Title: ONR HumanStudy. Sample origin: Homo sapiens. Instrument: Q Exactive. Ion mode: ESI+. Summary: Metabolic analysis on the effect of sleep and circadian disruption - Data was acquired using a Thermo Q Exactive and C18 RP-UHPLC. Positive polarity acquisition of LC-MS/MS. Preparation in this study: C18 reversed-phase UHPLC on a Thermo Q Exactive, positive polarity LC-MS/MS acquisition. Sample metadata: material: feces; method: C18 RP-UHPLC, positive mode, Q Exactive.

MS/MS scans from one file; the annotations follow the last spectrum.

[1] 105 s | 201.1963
67.054 | 6 "C5H7+ (loss of C6H18N2O)"; 69.034 | 4 "C4H5O+ (loss of C7H20N2)"; 69.070 | 5 "C5H9+ (loss of C6H16N2O)"; 71.049 | 13 "C4H7O+ (loss of C7H18N2)"; 71.086 | 9 "C5H11+ (loss of C6H14N2O)"; 73.065 | 5 "C4H9O+ (loss of C7H16N2)"; 81.070 | 6 "C6H9+ (loss of C5H16N2O)"; 83.086 | 6 "C6H11+ (loss of C5H14N2O)"; 85.028 | 5; 86.096 | 100 "C5H12N+ (loss of C6H13NO)"; 87.044 | 5; 87.100 | 6; 93.070 | 8 "C7H9+ (loss of C4H16N2O)"; 95.049 | 13 "C6H7O+ (loss of C5H18N2)"; 95.085 | 13 "C7H11+ (loss of C4H14N2O)"; 97.028 | 69; 97.065 | 16 "C6H9O+ (loss of C5H16N2)"; 99.044 | 6; 99.080 | 22 "C6H11O+ (loss of C5H14N2)"; 103.123 | 10 "C5H15N2+ (loss of C6H10O)"; 107.085 | 7 "C8H11+ (loss of C3H14N2O)"; 137.096 | 5; 165.091 | 4; 183.102 | 5; 183.138 | 5; 184.170 | 37 "C11H22NO+ (loss of NH3)"; 185.173 | 6; 201.196 | 69 "C11H25N2O+ precursor"
[2] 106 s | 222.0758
130.065 | 46 "C9H8N+ (loss of C2H4O4)"; 131.069 | 5; 132.044 | 4 "C8H6NO+ (loss of C3H6O3)"; 148.076 | 21 "C9H10NO+ (loss of C2H2O3)"; 158.060 | 16 "C10H8NO+ (loss of CH2O2 + H2O)"; 164.070 | 42 "C9H10NO2+ (loss of C2H2O2)"; 176.070 | 100 "C10H10NO2+ (loss of CH2O2)"; 177.074 | 14; 182.081 | 5; 222.076 | 8 "C11H12NO4+ precursor"
[3] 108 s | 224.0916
85.028 | 14 "C4H5O2+ (loss of C7H9NO2)"; 122.060 | 12 "C7H8NO+ (loss of C4H6O3)"; 123.117 | 15; 164.070 | 100 "C9H10NO2+ (loss of C2H4O2)"; 165.074 | 12; 182.081 | 16 "C9H12NO3+ (loss of C2H2O)"
[4] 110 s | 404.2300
70.065 | 12; 72.081 | 7; 84.081 | 22; 85.028 | 56 "C4H5O2+"; 86.096 | 14; 101.060 | 4 "C5H9O2+"; 109.101 | 10 "C8H13+"; 116.071 | 11; 118.088 | 8; 121.103 | 6; 123.093 | 10; 123.117 | 100 "C9H15+"; 124.120 | 11; 125.060 | 5 "C7H9O2+"; 130.086 | 10; 147.117 | 12 "C11H15+"; 149.096 | 8 "C10H13O+"; 180.104 | 9; 189.127 | 22 "C13H17O+"; 195.113 | 13; 196.120 | 9; 206.082 | 5 "C11H12NO3+ (loss of C8H22O5)"; 207.138 | 59 "C13H19O2+ (loss of C6H15NO6)"; 208.141 | 10; 225.148 | 13 "C13H21O3+ (loss of C6H13NO5)"; 279.193 | 9
[5] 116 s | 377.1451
57.034 | 6 "C3H5O+"; 69.034 | 10 "C4H5O+"; 99.044 | 9 "C5H7O2+"; 172.087 | 6 "C10H10N3+"; 181.086 | 5; 216.076 | 5 "C11H10N3O2+ (loss of C6H11NO4)"; 243.087 | 94; 244.091 | 15; 359.134 | 5 "C17H19N4O5+ (loss of H2O)"; 377.145 | 100 "C17H21N4O6+ precursor"
[6] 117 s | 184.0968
110.060 | 15 "C6H8NO+ (loss of C3H6O2)"; 122.096 | 5 "C8H12N+ (loss of CH2O3)"; 124.076 | 100 "C7H10NO+ (loss of C2H4O2)"; 125.079 | 9; 138.091 | 27 "C8H12NO+ (loss of CH2O2)"; 166.086 | 29 "C9H12NO2+ (loss of H2O)"; 184.097 | 71 "C9H14NO3+ precursor"
[7] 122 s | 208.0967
55.055 | 37 "C4H7+ (loss of C7H7NO3)"; 71.049 | 12 "C4H7O+ (loss of C7H7NO2)"; 80.049 | 22 "C5H6N+ (loss of C6H8O3)"; 83.049 | 20 "C5H7O+ (loss of C6H7NO2)"; 84.960 | 8; 93.070 | 13 "C7H9+ (loss of C4H5NO3)"; 95.049 | 10 "C6H7O+ (loss of C5H7NO2)"; 99.044 | 11 "C5H7O2+ (loss of C6H7NO)"; 101.060 | 67 "C5H9O2+ (loss of C6H5NO)"; 105.070 | 8 "C8H9+ (loss of C3H5NO3)"; 107.085 | 13 "C8H11+ (loss of C3H3NO3)"; 108.044 | 100 "C6H6NO+ (loss of C5H8O2)"; 109.048 | 8; 119.085 | 12 "C9H11+ (loss of C2H3NO3)"; 120.081 | 42 "C8H10N+ (loss of C3H4O3)"; 121.101 | 13 "C9H13+ (loss of C2HNO3)"; 122.060 | 34 "C7H8NO+ (loss of C4H6O2)"; 123.080 | 15; 133.101 | 11 "C10H13+ (loss of CHNO3)"; 148.076 | 26 "C9H10NO+ (loss of C2H4O2)"; 149.096 | 39 "C10H13O+ (loss of CHNO2)"; 150.090 | 21 "C9H12NO+ (loss of C2H2O2)"; 151.112 | 11; 162.091 | 20 "C10H12NO+ (loss of CH2O2)"; 163.112 | 14; 180.102 | 53 "C10H14NO2+ (loss of CO)"; 191.106 | 8; 208.096 | 22 "C11H14NO3+ precursor"
[8] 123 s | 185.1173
55.935 | 6; 59.050 | 4 "C3H7O+ (loss of C7H10O2)"; 69.070 | 4 "C5H9+ (loss of C5H8O3)"; 71.049 | 35 "C4H7O+ (loss of C6H10O2)"; 79.054 | 5 "C6H7+ (loss of C4H10O3)"; 81.070 | 31 "C6H9+ (loss of C4H8O3)"; 84.081 | 5; 84.960 | 11; 93.070 | 7 "C7H9+ (loss of C3H8O3)"; 95.085 | 14 "C7H11+ (loss of C3H6O3)"; 97.065 | 7 "C6H9O+ (loss of C4H8O2)"; 107.085 | 8 "C8H11+ (loss of C2H6O3)"; 121.101 | 100 "C9H13+ (loss of CH2O2 + H2O)"; 122.104 | 13; 123.080 | 5; 123.117 | 29 "C9H15+ (loss of CH2O3)"; 123.946 | 5; 125.060 | 19 "C7H9O2+ (loss of C3H8O)"; 125.096 | 5; 128.951 | 4; 139.112 | 43 "C9H15O+ (loss of CH2O2)"; 140.107 | 25; 149.096 | 8 "C10H13O+ (loss of 2 H2O)"; 163.940 | 7; 167.106 | 23 "C10H15O2+ (loss of H2O)"; 181.951 | 6; 185.117 | 20 "C10H17O3+ precursor"
[9] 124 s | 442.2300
70.065 | 48; 72.081 | 26; 84.081 | 38; 85.029 | 10 "C4H5O2+"; 86.096 | 39; 101.061 | 10 "C5H9O2+"; 107.085 | 15 "C8H11+"; 110.071 | 14; 116.071 | 38; 121.101 | 20 "C9H13+"; 129.102 | 11; 130.086 | 23; 136.077 | 10; 153.091 | 17 "C9H13O2+"; 156.079 | 10; 163.111 | 50 "C11H15O+"; 167.109 | 12; 181.122 | 92 "C11H17O2+"; 182.126 | 10; 191.106 | 38 "C12H15O2+"; 209.117 | 49 "C12H17O3+"; 210.124 | 10; 227.127 | 100 "C12H19O4+"; 228.131 | 19; 229.155 | 11; 245.138 | 56 "C12H21O5+ (loss of C6H15NO6)"; 263.148 | 41 "C12H23O6+ (loss of C6H13NO5)"; 279.170 | 10
[10] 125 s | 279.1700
84.081 | 5 "C5H10N+ (loss of C10H13NO3)"; 86.096 | 85 "C5H12N+ (loss of C10H11NO3)"; 87.100 | 5; 108.044 | 8; 120.081 | 100 "C8H10N+ (loss of C7H13NO3)"; 121.084 | 9; 124.087 | 14; 156.011 | 12; 166.086 | 9 "C9H12NO2+ (loss of C6H11NO)"; 204.044 | 29; 221.078 | 7; 279.170 | 6 "C15H23N2O3+ precursor"
[11] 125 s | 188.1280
69.070 | 4 "C5H9+ (loss of C4H9NO3)"; 82.065 | 5 "C5H8N+ (loss of C4H10O3)"; 83.086 | 5 "C6H11+ (loss of C3H7NO3)"; 93.070 | 5 "C7H9+ (loss of C2H9NO3)"; 95.085 | 8 "C7H11+ (loss of C2H7NO3)"; 96.044 | 5 "C5H6NO+ (loss of C4H12O2)"; 96.081 | 4 "C6H10N+ (loss of C3H8O3)"; 110.060 | 8 "C6H8NO+ (loss of C3H10O2)"; 110.096 | 42 "C7H12N+ (loss of C2H6O3)"; 111.100 | 4; 138.091 | 100 "C8H12NO+ (loss of CH6O2)"; 139.095 | 11; 140.107 | 11 "C8H14NO+ (loss of CH4O2)"; 146.060 | 5; 156.102 | 36 "C8H14NO2+ (loss of CH4O)"; 157.106 | 4; 170.117 | 50 "C9H16NO2+ (loss of H2O)"; 171.121 | 7
[12] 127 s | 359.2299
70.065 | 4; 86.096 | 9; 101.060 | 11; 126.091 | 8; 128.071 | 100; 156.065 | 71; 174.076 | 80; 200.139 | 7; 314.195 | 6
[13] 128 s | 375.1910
59.050 | 16 "C3H7O+"; 70.065 | 19 "C4H8N+"; 84.081 | 85 "C5H10N+"; 86.096 | 41 "C5H12N+"; 101.060 | 7 "C5H9O2+"; 116.071 | 17 "C5H10NO2+"; 118.086 | 9 "C5H12NO2+"; 128.071 | 8 "C6H10NO2+"; 130.086 | 27 "C6H12NO2+"; 156.081 | 9 "C11H10N+"; 168.080 | 16 "C12H10N+"; 186.091 | 19 "C12H12NO+ (loss of C8H15NO4)"; 210.091 | 15 "C14H12NO+ (loss of C6H15NO4)"; 222.128 | 9 "C16H16N+ (loss of C4H11NO5)"; 224.143 | 18 "C16H18N+ (loss of C4H9NO5)"; 252.137 | 29 "C17H18NO+ (loss of C3H9NO4)"; 270.153 | 8; 285.159 | 11 "C17H21N2O2+ (loss of C3H6O3)"; 294.148 | 8 "C19H20NO2+ (loss of CH7NO3)"; 297.158 | 23 "C18H21N2O2+ (loss of C2H6O3)"; 312.158 | 26 "C19H22NO3+ (loss of CH5NO2)"; 313.161 | 8; 315.169 | 100 "C18H23N2O3+ (loss of C2H4O2)"; 316.173 | 25; 339.170 | 21 "C20H23N2O3+ (loss of 2 H2O)"; 357.179 | 8 "C20H25N2O4+ (loss of H2O)"; 358.228 | 10; 375.192 | 44 "C20H27N2O5+ precursor"
[14] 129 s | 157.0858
55.018 | 7 "C3H3O+ (loss of C5H10O2)"; 55.055 | 51 "C4H7+ (loss of C4H6O3)"; 69.070 | 35 "C5H9+ (loss of C3H4O3)"; 83.085 | 100 "C6H11+ (loss of C2H2O3)"; 84.089 | 8; 87.080 | 4 "C5H11O+ (loss of C3H2O2)"; 93.070 | 6 "C7H9+ (loss of CH2O2 + H2O)"; 111.080 | 9 "C7H11O+ (loss of CH2O2)"
[15] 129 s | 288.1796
101.060 | 13 "C5H9O2+ (loss of C9H17NO3)"; 128.070 | 100 "C6H10NO2+ (loss of C8H16O3)"; 129.074 | 8; 156.065 | 62 "C7H10NO3+ (loss of C7H16O2)"; 157.069 | 5; 174.076 | 60 "C7H12NO4+ (loss of C7H14O)"; 175.079 | 6; 288.179 | 16 "C14H26NO5+ precursor"
[16] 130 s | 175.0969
55.055 | 21 "C4H7+ (loss of C4H8O4)"; 69.070 | 16 "C5H9+ (loss of C3H6O4)"; 83.086 | 100 "C6H11+ (loss of C2H4O4)"; 84.089 | 8; 111.080 | 39 "C7H11O+ (loss of CH2O2 + H2O)"; 125.003 | 4; 128.951 | 10; 129.091 | 10 "C7H13O2+ (loss of CH2O2)"; 133.101 | 7; 135.945 | 5; 139.075 | 4 "C8H11O2+ (loss of 2 H2O)"; 146.961 | 7; 157.086 | 14 "C8H13O3+ (loss of H2O)"; 175.097 | 30 "C8H15O4+ precursor"
[17] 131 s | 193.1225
55.055 | 17 "C4H7+ (loss of C8H10O2)"; 91.055 | 17 "C7H7+ (loss of C5H10O2)"; 93.070 | 19 "C7H9+ (loss of C5H8O2)"; 95.085 | 24 "C7H11+ (loss of C5H6O2)"; 99.044 | 14 "C5H7O2+ (loss of C7H10)"; 105.070 | 64 "C8H9+ (loss of C4H8O2)"; 107.085 | 42 "C8H11+ (loss of C4H6O2)"; 107.960 | 14; 109.065 | 13 "C7H9O+ (loss of C5H8O)"; 119.051 | 13; 119.086 | 37 "C9H11+ (loss of C3H6O2)"; 131.086 | 20 "C10H11+ (loss of C2H6O2)"; 133.065 | 31 "C9H9O+ (loss of C3H8O)"; 133.101 | 100 "C10H13+ (loss of C2H4O2)"; 134.105 | 14; 135.044 | 18 "C8H7O2+ (loss of C4H10)"; 135.080 | 26 "C9H11O+ (loss of C3H6O)"; 135.117 | 31 "C10H15+ (loss of C2H2O2)"; 137.098 | 15; 138.128 | 13; 147.117 | 82 "C11H15+ (loss of CH2O2)"; 149.096 | 24 "C10H13O+ (loss of C2H4O)"; 157.101 | 21 "C12H13+ (loss of 2 H2O)"; 161.060 | 31; 164.107 | 15; 175.112 | 34 "C12H15O+ (loss of H2O)"; 177.093 | 17; 193.125 | 24
[18] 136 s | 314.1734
70.065 | 4 "C4H8N+"; 84.081 | 7 "C5H10N+"; 95.049 | 4 "C6H7O+"; 98.096 | 5 "C6H12N+"; 99.044 | 7 "C5H7O2+"; 107.049 | 100 "C7H7O+"; 108.052 | 8; 109.065 | 5 "C7H9O+"; 120.081 | 4 "C8H10N+ (loss of C11H14O3)"; 133.065 | 9 "C9H9O+ (loss of C10H15NO2)"; 150.091 | 100 "C9H12NO+ (loss of C10H12O2)"; 151.039 | 5 "C8H7O3+ (loss of C11H17N)"; 151.095 | 12; 156.138 | 5 "C9H18NO+ (loss of C10H6O2)"; 201.124 | 5; 209.117 | 5 "C12H17O3+ (loss of C7H7N)"; 211.075 | 8 "C14H11O2+ (loss of C5H13NO)"; 225.073 | 5; 279.137 | 6 "C19H19O2+ (loss of H2O + NH3)"; 314.171 | 5 "C19H24NO3+ precursor"
[19] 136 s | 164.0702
136.076 | 100 "C8H10NO+ (loss of CO)"; 137.079 | 11; 139.982 | 4; 164.070 | 34 "C9H10NO2+ precursor"
[20] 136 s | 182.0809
95.049 | 6 "C6H7O+ (loss of C3H5NO2)"; 113.964 | 13; 123.044 | 7 "C7H7O2+ (loss of C2H5NO)"; 131.974 | 5; 136.076 | 79 "C8H10NO+ (loss of CH2O2)"; 137.079 | 9; 164.070 | 100 "C9H10NO2+ (loss of H2O)"; 165.074 | 13
[21] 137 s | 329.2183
60.056 | 6; 70.065 | 19 "C4H8N+"; 71.049 | 7 "C4H7O+"; 72.081 | 6 "C4H10N+"; 84.081 | 10 "C5H10N+"; 86.096 | 10 "C5H12N+"; 93.070 | 6 "C7H9+"; 95.049 | 6 "C6H7O+"; 95.085 | 14 "C7H11+"; 99.044 | 6 "C5H7O2+"; 107.086 | 6 "C8H11+"; 109.101 | 9 "C8H13+"; 112.087 | 8 "C5H10N3+"; 116.071 | 19 "C5H10NO2+"; 119.085 | 8 "C9H11+"; 123.080 | 6; 125.060 | 7 "C7H9O2+"; 125.096 | 7; 126.091 | 7 "C7H12NO+"; 137.060 | 6 "C8H9O2+ (loss of C7H20N4O2)"; 137.096 | 12 "C9H13O+ (loss of C6H16N4O3)"; 151.075 | 5 "C9H11O2+ (loss of C6H18N4O2)"; 155.107 | 43 "C9H15O2+ (loss of C6H14N4O2)"; 158.092 | 23 "C6H12N3O2+ (loss of C9H17NO2)"; 175.119 | 36 "C6H15N4O2+ (loss of C9H14O2)"; 209.117 | 6 "C12H17O3+ (loss of C3H12N4O)"; 272.185 | 7 "C14H26NO4+ (loss of CH3N3)"; 329.217 | 100 "C15H29N4O4+ precursor"
[22] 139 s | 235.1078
147.092 | 12 "C9H11N2+ (loss of C3H4O3)"; 161.107 | 3 "C10H13N2+ (loss of C2H2O3)"; 173.070 | 3 "C10H9N2O+ (loss of C2H6O2)"; 189.103 | 12 "C11H13N2O+ (loss of CH2O2)"; 191.081 | 54 "C10H11N2O2+ (loss of C2H4O)"; 192.085 | 7; 217.097 | 73 "C12H13N2O2+ (loss of H2O)"; 218.100 | 12; 235.107 | 100 "C12H15N2O3+ precursor"

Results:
1 (201.1963): C11H25N2O+; most likely C11H24N2O as [M+H]+. No structure assigned. Estimated probability 1.00.
Candidates for C11H24N2O [M+H]+, with the chance of each: N-(5-aminopentyl)-3-methylpentanamide, CCC(C)CC(=O)NCCCCCN (0.16); N-(5-aminopentyl)hexanamide, CCCCCC(=O)NCCCCCN (in silico) (0.09); not listed (0.75)
2 (222.0758): C11H12NO4+; most likely C11H11NO4 as [M+H]+. No structure assigned.
3 (224.0916): C11H14NO4+; most likely C11H13NO4 as [M+H]+. No structure assigned. Estimated probability 0.94.
4 (404.2300): The ion is C19H34NO8+. Likely class: Prenol lipids.
5 (377.1451): [M+H]+, C17H20N4O6, Cc1cc2nc3c(O)nc(=O)nc-3n(CC(O)C(O)C(O)CO)c2cc1C, Riboflavin [level 2]
6 (184.0968): The ion is C9H14NO3+.
7 (208.0967): The ion is C11H14NO3+. Estimated probability 0.93.
8 (185.1173): The ion is C10H17O3+.
9 (442.2300): The ion is C18H36NO11+. Estimated probability 0.99.
10 (279.1700): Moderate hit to H-Leu-Phe-OH, c1(CC(NC(=O)C(N)CC(C)C)C(=O)O)ccccc1; C15H22N2O3 as [M+H]+. The formula is firmer than the structure. Ambiguous: H-Phe-Leu-OH (CC(C)CC(NC(=O)C(N)Cc1ccccc1)C(=O)O) fits too. Class: Organic acids and derivatives / Carboxylic acids and derivatives.
11 (188.1280): C9H18NO3+; most likely C9H17NO3 as [M+H]+. No structure assigned. Estimated probability 0.99.
12 (359.2299): Not annotated.
13 (375.1910): C20H27N2O5+; most likely C20H26N2O5 as [M+H]+. No structure assigned. Estimated probability 0.91.
14 (157.0858): The ion is C8H13O3+. Estimated probability 1.00.
15 (288.1796): C14H26NO5+; most likely C14H25NO5 as [M+H]+. No structure assigned. Likely class: Carboxylic acids and derivatives.
16 (175.0969): The ion is C8H15O4+. Likely class: Fatty Acyls. Estimated probability 1.00.
17 (193.1225): The ion is C12H17O2+. Estimated probability 0.92.
18 (314.1734): The ion is C19H24NO3+.
19 (164.0702): The ion is C9H10NO2+. Another ion of the same compound would help confirm this. Estimated probability 0.97.
20 (182.0809): The ion is C9H12NO3+.
21 (329.2183): C15H29N4O4+; most likely C15H28N4O4 as [M+H]+. No structure assigned. Likely class: Carboxylic acids and derivatives. Estimated probability 0.92.
22 (235.1078): The ion is C12H15N2O3+.
